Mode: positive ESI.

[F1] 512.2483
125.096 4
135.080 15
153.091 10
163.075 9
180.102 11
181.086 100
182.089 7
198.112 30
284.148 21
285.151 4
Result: Composition C25H38NO10+; not identified further. Confidence 0.97. RT = 804 s.
Annotated peaks: 181.086 C10H13O3+ | 180.102 C10H14NO2+ | 163.075 C10H11O2+ | 153.091 C9H13O2+ | 135.080 C9H11O+ | 125.096 C8H13O+

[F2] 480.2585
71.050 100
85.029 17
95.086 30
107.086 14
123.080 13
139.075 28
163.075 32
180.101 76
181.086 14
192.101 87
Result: Composition C25H38NO8+; not identified further. Confidence 0.92. RT = 804 s.
Annotated peaks: 192.101 C11H14NO2+ | 181.086 C10H13O3+ | 163.075 C10H11O2+ | 139.075 C8H11O2+ | 123.080 C8H11O+ | 107.086 C8H11+ | 95.086 C7H11+ | 85.029 C4H5O2+ | 71.050 C4H7O+

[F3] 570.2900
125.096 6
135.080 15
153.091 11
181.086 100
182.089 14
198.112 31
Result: Composition C28H44NO11+; not identified further. Confidence 0.94. RT = 805 s.
Annotated peaks: 198.112 C10H16NO3+ | 181.086 C10H13O3+ | 153.091 C9H13O2+ | 135.080 C9H11O+ | 125.096 C8H13O+

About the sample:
Mass spectrometer: Q Exactive
Preparation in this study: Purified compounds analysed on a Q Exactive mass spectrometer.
Method: Q Exactive
Run type: standard
Dataset: Theonella swinhoei standards
